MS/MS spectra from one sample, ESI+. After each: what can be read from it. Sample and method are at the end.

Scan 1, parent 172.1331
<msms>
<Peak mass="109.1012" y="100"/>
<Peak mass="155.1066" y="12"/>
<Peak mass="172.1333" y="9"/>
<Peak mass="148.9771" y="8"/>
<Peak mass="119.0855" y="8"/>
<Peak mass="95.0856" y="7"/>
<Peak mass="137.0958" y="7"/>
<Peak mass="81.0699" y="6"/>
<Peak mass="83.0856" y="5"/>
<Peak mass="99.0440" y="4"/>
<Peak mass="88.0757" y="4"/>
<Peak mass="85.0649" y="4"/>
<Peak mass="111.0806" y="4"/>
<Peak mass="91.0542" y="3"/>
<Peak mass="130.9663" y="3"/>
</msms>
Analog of FA 9:2; mass difference +17.0265, +H3N. That gives C9H18NO2+. Treat the relationship as a lead only. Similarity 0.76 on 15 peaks. Eluted at 2.1 min.
Fragment ions: 172.1333: precursor; 155.1066: C9H15O2+ (NH3 lost); 137.0958: C9H13O+ (H2O + NH3 lost); 119.0855: C9H11+ (2 H2O + NH3 lost); 111.0806: C7H11O+ (C2H7NO lost); 109.1012: C8H13+ (CH5NO2 lost); 99.0440: C5H7O2+ (C4H11N lost); 95.0856: C7H11+ (C2H7NO2 lost); 91.0542: C7H7+ (C2H11NO2 lost); 88.0757: C4H10NO+ (C5H8O lost); 85.0649: C5H9O+ (C4H9NO lost); 83.0856: C6H11+ (C3H7NO2 lost); 81.0699: C6H9+ (C3H9NO2 lost)

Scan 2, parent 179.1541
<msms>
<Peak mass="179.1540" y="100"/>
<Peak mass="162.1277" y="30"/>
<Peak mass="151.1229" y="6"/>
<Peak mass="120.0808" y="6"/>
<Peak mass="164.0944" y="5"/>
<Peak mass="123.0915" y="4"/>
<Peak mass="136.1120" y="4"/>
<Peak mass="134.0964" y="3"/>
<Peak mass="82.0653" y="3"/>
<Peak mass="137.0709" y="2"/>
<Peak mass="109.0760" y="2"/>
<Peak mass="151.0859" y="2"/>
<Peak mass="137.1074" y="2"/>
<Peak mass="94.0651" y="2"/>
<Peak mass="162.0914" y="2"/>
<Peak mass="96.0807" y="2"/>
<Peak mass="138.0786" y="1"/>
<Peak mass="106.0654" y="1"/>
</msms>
Ion C11H19N2+, likely [M+H]+ of C11H18N2; structure open. Estimated probability 0.88. Eluted at 2.2 min.
Fragment ions: 179.1540: precursor; 162.1277: C11H16N+ (NH3 lost); 151.1229: C9H15N2+ (C2H4 lost); 137.1074: C8H13N2+ (C3H6 lost); 136.1120: C9H14N+ (C2H5N lost); 134.0964: C9H12N+ (C2H7N lost); 123.0915: C7H11N2+ (C4H8 lost); 120.0808: C8H10N+ (C3H9N lost); 109.0760: C6H9N2+ (C5H10 lost); 106.0654: C7H8N+ (C4H11N lost); 96.0807: C6H10N+ (C5H9N lost); 94.0651: C6H8N+ (C5H11N lost); 82.0653: C5H8N+ (C6H11N lost)

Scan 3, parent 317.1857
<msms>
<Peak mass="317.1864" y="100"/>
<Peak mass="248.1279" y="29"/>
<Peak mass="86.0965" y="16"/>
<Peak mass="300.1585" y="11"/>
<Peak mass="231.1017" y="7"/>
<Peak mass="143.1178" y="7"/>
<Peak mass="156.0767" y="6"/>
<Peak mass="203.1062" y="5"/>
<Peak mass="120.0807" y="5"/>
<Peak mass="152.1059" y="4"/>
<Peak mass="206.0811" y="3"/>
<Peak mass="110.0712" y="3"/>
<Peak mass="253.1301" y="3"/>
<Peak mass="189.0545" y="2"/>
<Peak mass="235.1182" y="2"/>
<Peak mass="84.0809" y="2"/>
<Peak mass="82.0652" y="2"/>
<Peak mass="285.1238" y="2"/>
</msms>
Ion C18H25N2O3+; neutral C18H24N2O3, RDBE 8; structure open. Eluted at 2.2 min.
Fragment ions: 317.1864: precursor; 300.1585: C18H22NO3+ (NH3 lost); 248.1279: C14H18NO3+ (C4H7N lost); 231.1017: C14H15O3+ (C4H10N2 lost); 206.0811: C11H12NO3+ (C7H13N lost); 203.1062: C13H15O2+ (C5H10N2O lost); 189.0545: C11H9O3+ (C7H16N2 lost); 143.1178: C7H15N2O+ (C11H10O2 lost); 120.0807: C8H10N+ (C10H15NO3 lost); 86.0965: C5H12N+; 84.0809: C5H10N+; 82.0652: C5H8N+

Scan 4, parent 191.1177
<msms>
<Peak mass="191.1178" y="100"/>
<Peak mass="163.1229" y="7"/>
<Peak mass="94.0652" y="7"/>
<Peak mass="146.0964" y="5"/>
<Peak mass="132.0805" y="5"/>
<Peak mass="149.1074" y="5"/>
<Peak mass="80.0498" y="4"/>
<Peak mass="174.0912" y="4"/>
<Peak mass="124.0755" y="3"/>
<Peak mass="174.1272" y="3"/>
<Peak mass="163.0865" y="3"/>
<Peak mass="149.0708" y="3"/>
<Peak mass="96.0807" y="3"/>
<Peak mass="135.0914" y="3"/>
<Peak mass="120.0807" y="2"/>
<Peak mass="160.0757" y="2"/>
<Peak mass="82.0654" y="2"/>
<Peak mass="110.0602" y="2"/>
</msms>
The ion is C11H15N2O+. Estimated probability 0.94. Eluted at 2.5 min.
Fragment ions: 191.1178: precursor; 174.0912: C11H12NO+ (NH3 lost); 163.1229: C10H15N2+ (CO lost); 163.0865: C9H11N2O+ (C2H4 lost); 160.0757: C10H10NO+ (CH5N lost); 149.1074: C9H13N2+ (C2H2O lost); 149.0708: C8H9N2O+ (C3H6 lost); 146.0964: C10H12N+ (CH3NO lost); 135.0914: C8H11N2+ (C3H4O lost); 132.0805: C9H10N+ (C2H5NO lost); 124.0755: C7H10NO+ (C4H5N lost); 120.0807: C8H10N+ (C3H5NO lost); 110.0602: C6H8NO+ (C5H7N lost); 96.0807: C6H10N+ (C5H5NO lost); 94.0652: C6H8N+ (C5H7NO lost); 82.0654: C5H8N+ (C6H7NO lost); 80.0498: C5H6N+ (C6H9NO lost)

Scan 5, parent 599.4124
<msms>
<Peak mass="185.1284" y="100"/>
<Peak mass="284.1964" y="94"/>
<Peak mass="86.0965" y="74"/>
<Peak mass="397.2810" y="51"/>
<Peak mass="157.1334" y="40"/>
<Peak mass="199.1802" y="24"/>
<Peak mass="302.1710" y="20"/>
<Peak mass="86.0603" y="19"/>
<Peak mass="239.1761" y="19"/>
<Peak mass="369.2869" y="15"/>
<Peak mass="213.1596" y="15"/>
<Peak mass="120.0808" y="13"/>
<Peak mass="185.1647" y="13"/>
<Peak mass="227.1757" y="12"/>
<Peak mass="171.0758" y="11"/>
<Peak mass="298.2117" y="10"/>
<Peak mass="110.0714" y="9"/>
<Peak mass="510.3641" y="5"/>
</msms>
Ion C29H55N6O7+, likely [M+H]+ of C29H54N6O7; structure open. Estimated probability 0.92. Eluted at 2.7 min.
Fragment ions: 510.3641: C26H48N5O5+ (C3H7NO2 lost); 397.2810: C20H37N4O4+; 369.2869: C19H37N4O3+; 302.1710: C13H24N3O5+; 298.2117: C15H28N3O3+; 284.1964: C14H26N3O3+; 239.1761: C13H23N2O2+; 227.1757: C12H23N2O2+; 213.1596: C11H21N2O2+; 199.1802: C11H23N2O+; 185.1647: C10H21N2O+; 185.1284: C9H17N2O2+; 171.0758: C7H11N2O3+; 157.1334: C8H17N2O+; 120.0808: C8H10N+; 110.0714: C5H8N3+; 86.0965: C5H12N+; 86.0603: C4H8NO+

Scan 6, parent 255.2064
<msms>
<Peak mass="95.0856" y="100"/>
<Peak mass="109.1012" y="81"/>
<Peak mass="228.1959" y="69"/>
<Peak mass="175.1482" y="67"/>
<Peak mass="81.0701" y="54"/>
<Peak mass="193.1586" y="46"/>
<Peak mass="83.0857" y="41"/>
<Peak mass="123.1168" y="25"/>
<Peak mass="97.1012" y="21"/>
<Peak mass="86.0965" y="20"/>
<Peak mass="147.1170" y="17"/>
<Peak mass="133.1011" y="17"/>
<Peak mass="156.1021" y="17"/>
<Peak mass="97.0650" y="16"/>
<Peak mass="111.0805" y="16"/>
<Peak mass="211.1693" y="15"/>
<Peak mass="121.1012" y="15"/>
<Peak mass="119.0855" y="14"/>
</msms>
The ion is C14H27N2O2+. Estimated probability 0.95. Eluted at 3.6 min.
Fragment ions: 228.1959: C13H26NO2+ (HCN lost); 211.1693: C13H23O2+ (CH4N2 lost); 193.1586: C13H21O+ (CH6N2O lost); 175.1482: C13H19+ (CH8N2O2 lost); 156.1021: C8H14NO2+ (C6H13N lost); 147.1170: C11H15+ (C3H12N2O2 lost); 133.1011: C10H13+ (C4H14N2O2 lost); 123.1168: C9H15+ (C5H12N2O2 lost); 121.1012: C9H13+ (C5H14N2O2 lost); 119.0855: C9H11+ (C5H16N2O2 lost); 111.0805: C7H11O+ (C7H16N2O lost); 109.1012: C8H13+ (C6H14N2O2 lost); 97.1012: C7H13+ (C7H14N2O2 lost); 97.0650: C6H9O+ (C8H18N2O lost); 95.0856: C7H11+ (C7H16N2O2 lost); 86.0965: C5H12N+ (C9H15NO2 lost); 83.0857: C6H11+ (C8H16N2O2 lost); 81.0701: C6H9+ (C8H18N2O2 lost)

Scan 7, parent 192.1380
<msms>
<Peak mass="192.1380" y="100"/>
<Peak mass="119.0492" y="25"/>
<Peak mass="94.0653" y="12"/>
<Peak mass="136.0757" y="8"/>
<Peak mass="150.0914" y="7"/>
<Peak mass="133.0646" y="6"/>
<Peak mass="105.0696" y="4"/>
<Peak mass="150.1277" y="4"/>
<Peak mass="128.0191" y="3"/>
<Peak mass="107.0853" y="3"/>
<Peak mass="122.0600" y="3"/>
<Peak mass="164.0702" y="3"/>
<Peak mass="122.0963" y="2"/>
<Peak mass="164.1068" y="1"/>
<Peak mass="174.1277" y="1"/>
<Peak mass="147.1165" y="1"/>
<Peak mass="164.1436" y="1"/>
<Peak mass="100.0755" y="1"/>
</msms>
Ion C12H18NO+, likely [M+H]+ of C12H17NO; structure open. Estimated probability 0.84. Eluted at 3.6 min.
Fragment ions: 192.1380: precursor; 174.1277: C12H16N+ (H2O lost); 164.1436: C11H18N+ (CO lost); 164.1068: C10H14NO+ (C2H4 lost); 150.1277: C10H16N+ (C2H2O lost); 150.0914: C9H12NO+ (C3H6 lost); 147.1165: C11H15+ (CH3NO lost); 136.0757: C8H10NO+ (C4H8 lost); 133.0646: C9H9O+ (C3H9N lost); 122.0963: C8H12N+ (C4H6O lost); 122.0600: C7H8NO+ (C5H10 lost); 119.0492: C8H7O+ (C4H11N lost); 107.0853: C8H11+ (C4H7NO lost); 105.0696: C8H9+ (C4H9NO lost); 100.0755: C5H10NO+ (C7H8 lost); 94.0653: C6H8N+ (C6H10O lost)

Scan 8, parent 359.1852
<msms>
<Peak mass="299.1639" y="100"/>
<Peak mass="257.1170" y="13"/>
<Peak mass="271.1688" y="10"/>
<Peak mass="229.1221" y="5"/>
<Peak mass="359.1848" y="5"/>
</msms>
The ion is C21H27O5+. Estimated probability 0.94. Eluted at 3.8 min.
Fragment ions: 359.1848: precursor; 299.1639: C19H23O3+ (C2H4O2 lost); 271.1688: C18H23O2+ (C3H4O3 lost); 257.1170: C16H17O3+ (C5H10O2 lost); 229.1221: C15H17O2+ (C6H10O3 lost)

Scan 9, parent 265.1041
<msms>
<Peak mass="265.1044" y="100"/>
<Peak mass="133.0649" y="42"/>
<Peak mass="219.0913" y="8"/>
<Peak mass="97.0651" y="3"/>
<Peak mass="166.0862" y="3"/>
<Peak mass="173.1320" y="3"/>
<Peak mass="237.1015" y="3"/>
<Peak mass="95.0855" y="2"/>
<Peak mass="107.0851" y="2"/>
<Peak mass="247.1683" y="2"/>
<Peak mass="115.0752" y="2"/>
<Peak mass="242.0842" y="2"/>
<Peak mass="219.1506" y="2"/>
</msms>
The ion is C12H18NaO5+. Another ion of the same compound would help confirm this. Estimated probability 0.93. Eluted at 3.9 min.
Fragment ions: 265.1044: precursor; 133.0649: C9H9O+ (C3H9NaO4 lost); 115.0752: C6H11O2+ (C6H7NaO3 lost); 107.0851: C8H11+ (C4H7NaO5 lost); 97.0651: C6H9O+ (C6H9NaO4 lost); 95.0855: C7H11+ (C5H7NaO5 lost)

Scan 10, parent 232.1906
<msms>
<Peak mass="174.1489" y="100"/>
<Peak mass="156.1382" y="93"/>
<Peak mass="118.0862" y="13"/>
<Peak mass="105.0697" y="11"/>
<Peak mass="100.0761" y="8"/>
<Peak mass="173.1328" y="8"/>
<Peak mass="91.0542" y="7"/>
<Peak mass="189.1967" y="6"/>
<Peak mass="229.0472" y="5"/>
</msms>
The ion is C12H26NO3+. Estimated probability 0.99. Eluted at 4.2 min.
Fragment ions: 174.1489: C9H20NO2+ (C3H6O lost); 156.1382: C9H18NO+ (C3H8O2 lost); 118.0862: C5H12NO2+ (C7H14O lost); 105.0697: C8H9+ (C4H17NO3 lost); 100.0761: C5H10NO+ (C7H16O2 lost); 91.0542: C7H7+ (C5H19NO3 lost)

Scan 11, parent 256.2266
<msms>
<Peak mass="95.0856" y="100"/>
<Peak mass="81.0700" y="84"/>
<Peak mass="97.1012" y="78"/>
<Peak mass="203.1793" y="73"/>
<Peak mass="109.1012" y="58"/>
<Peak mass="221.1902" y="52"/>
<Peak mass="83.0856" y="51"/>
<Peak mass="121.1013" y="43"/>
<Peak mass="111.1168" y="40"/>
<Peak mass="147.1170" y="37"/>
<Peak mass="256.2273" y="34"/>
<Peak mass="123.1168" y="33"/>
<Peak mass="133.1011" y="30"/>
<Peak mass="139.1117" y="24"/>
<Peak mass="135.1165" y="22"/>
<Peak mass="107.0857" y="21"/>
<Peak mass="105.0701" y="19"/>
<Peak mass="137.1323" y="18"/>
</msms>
The ion is C15H30NO2+. Estimated probability 0.99. Eluted at 4.4 min.
Fragment ions: 256.2273: precursor; 221.1902: C15H25O+ (H2O + NH3 lost); 203.1793: C15H23+ (2 H2O + NH3 lost); 139.1117: C9H15O+ (C6H15NO lost); 137.1323: C10H17+ (C5H13NO2 lost); 135.1165: C10H15+ (C5H15NO2 lost); 133.1011: C10H13+ (C5H17NO2 lost); 123.1168: C9H15+ (C6H15NO2 lost); 121.1013: C9H13+ (C6H17NO2 lost); 111.1168: C8H15+ (C7H15NO2 lost); 109.1012: C8H13+ (C7H17NO2 lost); 107.0857: C8H11+ (C7H19NO2 lost); 105.0701: C8H9+ (C7H21NO2 lost); 97.1012: C7H13+ (C8H17NO2 lost); 95.0856: C7H11+ (C8H19NO2 lost); 83.0856: C6H11+ (C9H19NO2 lost); 81.0700: C6H9+ (C9H21NO2 lost)

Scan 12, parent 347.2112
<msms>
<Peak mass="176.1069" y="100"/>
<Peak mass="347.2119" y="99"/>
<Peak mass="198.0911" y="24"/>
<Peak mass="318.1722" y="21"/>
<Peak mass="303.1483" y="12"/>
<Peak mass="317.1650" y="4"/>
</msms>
Ion C23H27N2O+, likely [M+H]+ of C23H26N2O; structure open. Estimated probability 0.99. Eluted at 5.4 min.
Fragment ions: 347.2119: precursor; 318.1722: C21H22N2O+•; 317.1650: C21H21N2O+ (C2H6 lost); 303.1483: C20H19N2O+ (C3H8 lost); 198.0911: C13H12NO+ (C10H15N lost); 176.1069: C11H14NO+ (C12H13N lost)

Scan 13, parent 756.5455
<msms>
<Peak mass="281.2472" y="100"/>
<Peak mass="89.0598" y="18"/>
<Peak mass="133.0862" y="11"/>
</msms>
Ion C38H78NO13+, likely [M+NH4]+ of C38H74O13; structure open. Estimated probability 0.95. Eluted at 6.1 min.
Fragment ions: 281.2472: C18H33O2+; 133.0862: C6H13O3+; 89.0598: C4H9O2+
Structure candidates for C38H74O13 [M+NH4]+, most likely first: CCCCCCC=CCCCCCCCC(=O)OCCOCCOCCOCCOCCOCCOCCOCCOCCOCCOCCO (in silico): 0.10; CCCCCCC(O)CC=CCCCCCCCC(=O)OCCOCCOCCOCCOCCOCCOCCOCCOCCOCCO (in silico): 0.03; none of these: 0.87

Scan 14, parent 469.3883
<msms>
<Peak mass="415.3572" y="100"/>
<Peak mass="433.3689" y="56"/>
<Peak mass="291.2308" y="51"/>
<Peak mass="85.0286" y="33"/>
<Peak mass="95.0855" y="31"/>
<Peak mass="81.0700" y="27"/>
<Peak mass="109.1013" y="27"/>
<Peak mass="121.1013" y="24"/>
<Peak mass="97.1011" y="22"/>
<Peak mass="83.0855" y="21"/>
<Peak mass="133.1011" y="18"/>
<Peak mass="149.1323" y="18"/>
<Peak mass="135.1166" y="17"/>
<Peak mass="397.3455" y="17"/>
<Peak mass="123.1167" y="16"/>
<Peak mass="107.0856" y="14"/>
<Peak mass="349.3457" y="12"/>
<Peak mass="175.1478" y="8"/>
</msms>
Ion formula probably C28H53O5+. Estimated probability 0.71. Eluted at 6.7 min.
Fragment ions: 433.3689: C28H49O3+ (2 H2O lost); 415.3572: C28H47O2+ (3 H2O lost); 397.3455: C28H45O+ (H8O4 lost); 349.3457: C24H45O+ (C4H8O4 lost); 175.1478: C13H19+; 149.1323: C11H17+; 135.1166: C10H15+; 133.1011: C10H13+; 123.1167: C9H15+; 121.1013: C9H13+; 109.1013: C8H13+; 107.0856: C8H11+; 97.1011: C7H13+; 95.0855: C7H11+; 85.0286: C4H5O2+; 83.0855: C6H11+; 81.0700: C6H9+

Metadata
Organism: Homo sapiens
MS platform: Q Exactive
Run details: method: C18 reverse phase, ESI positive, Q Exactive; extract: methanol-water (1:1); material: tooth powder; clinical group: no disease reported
Title: phase2 1000 teeth
Repository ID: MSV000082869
